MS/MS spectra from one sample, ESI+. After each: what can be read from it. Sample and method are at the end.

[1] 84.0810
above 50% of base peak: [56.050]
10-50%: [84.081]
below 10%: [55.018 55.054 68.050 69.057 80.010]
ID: Ion formula C5H10N+; adduct and structure open. Eluted at 898 s. Collision energy 35.
Annotated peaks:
- 55.054 C4H7+ loss of CH3N
- 56.050 C3H6N+ loss of C2H4
- 84.081 precursor

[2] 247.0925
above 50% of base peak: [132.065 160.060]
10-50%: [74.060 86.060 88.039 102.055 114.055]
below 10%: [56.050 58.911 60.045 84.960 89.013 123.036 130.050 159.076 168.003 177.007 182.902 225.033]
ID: Ion formula C9H15N2O6+; adduct and structure open. Likely class: Carboxylic acids and derivatives. Eluted at 890 s. Collision energy 35.
Possible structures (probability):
- O=C(O)CN(CO)CCN(CC(=O)O)CC(=O)O as [M+H-H2O]+: 0.17
- C=[N+](CCN(CC(=O)O)CC(=O)O)CC(=O)O as [M]+: 0.06
- none of these: 0.77
Annotated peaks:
- 56.050 C3H6N+
- 60.045 C2H6NO+
- 74.060 C3H8NO+
- 86.060 C4H8NO+
- 88.039 C3H6NO2+
- 102.055 C4H8NO2+
- 114.055 C5H8NO2+
- 130.050 C5H8NO3+
- 132.065 C5H10NO3+
- 159.076 C6H11N2O3+ loss of C3H4O3
- 160.060 C6H10NO4+ loss of C3H5NO2

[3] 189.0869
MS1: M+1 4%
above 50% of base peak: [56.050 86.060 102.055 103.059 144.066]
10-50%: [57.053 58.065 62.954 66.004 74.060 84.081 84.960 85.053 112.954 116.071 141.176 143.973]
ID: Ion formula C7H13N2O4+; adduct and structure open. Eluted at 891 s. Collision energy 35.
Annotated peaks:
- 56.050 C3H6N+
- 58.065 C3H8N+
- 74.060 C3H8NO+
- 84.081 C5H10N+
- 86.060 C4H8NO+
- 102.055 C4H8NO2+ loss of C3H5NO2
- 116.071 C5H10NO2+ loss of C2H3NO2
- 144.066 C6H10NO3+ loss of CH3NO

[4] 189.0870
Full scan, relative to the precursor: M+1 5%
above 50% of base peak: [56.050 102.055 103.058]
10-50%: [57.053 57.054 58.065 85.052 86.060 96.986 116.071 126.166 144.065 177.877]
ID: Ion formula C7H13N2O4+; adduct and structure open. Eluted at 896 s. Collision energy 35.
Annotated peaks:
- 56.050 C3H6N+
- 58.065 C3H8N+
- 86.060 C4H8NO+
- 102.055 C4H8NO2+ loss of C3H5NO2
- 116.071 C5H10NO2+ loss of C2H3NO2
- 144.065 C6H10NO3+ loss of CH3NO

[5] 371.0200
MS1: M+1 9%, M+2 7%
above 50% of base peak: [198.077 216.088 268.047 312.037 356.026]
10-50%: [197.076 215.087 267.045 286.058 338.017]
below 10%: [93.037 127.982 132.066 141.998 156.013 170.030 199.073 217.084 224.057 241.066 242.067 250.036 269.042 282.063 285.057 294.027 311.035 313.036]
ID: Not annotated. Eluted at 890 s. Collision energy 35.

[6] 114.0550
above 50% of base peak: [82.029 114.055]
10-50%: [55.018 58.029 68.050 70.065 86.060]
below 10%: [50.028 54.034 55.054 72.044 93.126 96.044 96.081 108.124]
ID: Ion formula C5H8NO2+; adduct and structure open. Eluted at 892 s. Collision energy 35.
Annotated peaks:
- 54.034 C3H4N+ loss of C2H4O2
- 55.018 C3H3O+ loss of C2H5NO
- 55.054 C4H7+ loss of CHNO2
- 58.029 C2H4NO+ loss of C3H4O
- 68.050 C4H6N+ loss of CH2O2
- 70.065 C4H8N+ loss of CO2
- 72.044 C3H6NO+ loss of C2H2O
- 82.029 C4H4NO+ loss of CH4O
- 86.060 C4H8NO+ loss of CO
- 96.044 C5H6NO+ loss of H2O
- 114.055 precursor

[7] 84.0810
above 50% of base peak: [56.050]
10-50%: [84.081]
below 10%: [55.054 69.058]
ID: Ion formula C5H10N+; adduct and structure open. Eluted at 890 s. Collision energy 35.
Annotated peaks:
- 55.054 C4H7+ loss of CH3N
- 56.050 C3H6N+ loss of C2H4
- 84.081 precursor

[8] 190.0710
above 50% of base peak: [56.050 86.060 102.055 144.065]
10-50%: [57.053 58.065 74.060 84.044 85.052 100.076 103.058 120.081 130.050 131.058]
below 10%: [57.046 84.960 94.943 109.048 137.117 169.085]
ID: Ion formula C7H12NO5+; adduct and structure open. Eluted at 888 s. Collision energy 35.
Annotated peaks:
- 56.050 C3H6N+
- 58.065 C3H8N+
- 74.060 C3H8NO+
- 84.044 C4H6NO+
- 86.060 C4H8NO+
- 100.076 C5H10NO+ loss of C2H2O4
- 102.055 C4H8NO2+ loss of C3H4O3
- 130.050 C5H8NO3+ loss of C2H4O2
- 144.065 C6H10NO3+ loss of CH2O2

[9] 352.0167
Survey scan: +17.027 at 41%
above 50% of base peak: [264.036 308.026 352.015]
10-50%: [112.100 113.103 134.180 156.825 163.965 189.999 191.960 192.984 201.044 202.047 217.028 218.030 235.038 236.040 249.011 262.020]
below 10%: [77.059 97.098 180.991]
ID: No annotation. Eluted at 886 s. Collision energy 35.

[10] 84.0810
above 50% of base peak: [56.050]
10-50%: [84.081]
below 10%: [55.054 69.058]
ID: Ion formula C5H10N+; adduct and structure open. Eluted at 893 s. Collision energy 35.
Annotated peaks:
- 55.054 C4H7+ loss of CH3N
- 56.050 C3H6N+ loss of C2H4
- 84.081 precursor

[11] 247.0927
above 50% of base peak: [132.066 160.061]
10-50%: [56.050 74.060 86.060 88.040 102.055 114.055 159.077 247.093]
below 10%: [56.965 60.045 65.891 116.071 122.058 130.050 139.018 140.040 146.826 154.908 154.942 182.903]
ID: Ion formula C9H15N2O6+; adduct and structure open. Likely class: Carboxylic acids and derivatives. Eluted at 887 s. Collision energy 35.
Possible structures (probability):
- O=C(O)CN(CO)CCN(CC(=O)O)CC(=O)O as [M+H-H2O]+: 0.17
- C=[N+](CCN(CC(=O)O)CC(=O)O)CC(=O)O as [M]+: 0.06
- none of these: 0.77
Annotated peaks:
- 56.050 C3H6N+
- 60.045 C2H6NO+
- 74.060 C3H8NO+
- 86.060 C4H8NO+
- 88.040 C3H6NO2+
- 102.055 C4H8NO2+
- 114.055 C5H8NO2+
- 116.071 C5H10NO2+
- 130.050 C5H8NO3+
- 132.066 C5H10NO3+
- 159.077 C6H11N2O3+ loss of C3H4O3
- 160.061 C6H10NO4+ loss of C3H5NO2
- 247.093 precursor

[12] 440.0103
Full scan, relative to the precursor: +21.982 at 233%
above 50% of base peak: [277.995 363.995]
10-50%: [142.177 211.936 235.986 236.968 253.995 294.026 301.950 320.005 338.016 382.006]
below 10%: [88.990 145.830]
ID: Not annotated. Eluted at 888 s. Collision energy 35.

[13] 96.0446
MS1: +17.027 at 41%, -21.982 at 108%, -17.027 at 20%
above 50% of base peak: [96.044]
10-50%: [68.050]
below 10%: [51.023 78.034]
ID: C5H6NO+; most likely C5H5NO as [M+H]+. No structure assigned. Eluted at 898 s. Collision energy 35.
Possible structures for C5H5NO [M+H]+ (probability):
- 3-hydroxypyridine, Oc1cccnc1: 0.31
- 2-Pyridone, O=c1cccc[nH]1: 0.11
- 4-Pyridinol, O=c1cc[nH]cc1: 0.10
- none of these: 0.48
Annotated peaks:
- 51.023 C4H3+ loss of CH3NO
- 68.050 C4H6N+ loss of CO
- 78.034 C5H4N+ loss of H2O
- 96.044 precursor

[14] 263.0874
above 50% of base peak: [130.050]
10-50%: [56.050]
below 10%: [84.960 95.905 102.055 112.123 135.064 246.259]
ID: C9H15N2O7+; most likely C9H14N2O7 as [M+H]+. No structure assigned. Eluted at 900 s. Collision energy 35.
Possible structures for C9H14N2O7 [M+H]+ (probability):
- O=CN(CCN(CC(=O)O)CC(=O)O)CC(=O)O (in silico): 0.21
- none of these: 0.79
Annotated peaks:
- 56.050 C3H6N+
- 102.055 C4H8NO2+
- 130.050 C5H8NO3+

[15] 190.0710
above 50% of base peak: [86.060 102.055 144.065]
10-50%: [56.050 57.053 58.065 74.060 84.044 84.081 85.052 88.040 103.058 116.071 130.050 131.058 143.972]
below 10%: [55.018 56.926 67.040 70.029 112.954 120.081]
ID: Ion formula C7H12NO5+; adduct and structure open. Eluted at 885 s. Collision energy 35.
Annotated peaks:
- 55.018 C3H3O+
- 56.050 C3H6N+
- 58.065 C3H8N+
- 70.029 C3H4NO+
- 74.060 C3H8NO+
- 84.044 C4H6NO+
- 84.081 C5H10N+
- 86.060 C4H8NO+
- 88.040 C3H6NO2+
- 102.055 C4H8NO2+ loss of C3H4O3
- 116.071 C5H10NO2+ loss of C2H2O3
- 130.050 C5H8NO3+ loss of C2H4O2
- 144.065 C6H10NO3+ loss of CH2O2

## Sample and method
Acquired on: Thermo Orbitrap ID-X tribrid
Run type: pooled QC
Sample: material: Blood (plasma); chromatography: Reversed phase; Thermo Accucore C18 (100 2.1mm, 2.6um)
Project: Metabolomics of COVID patients
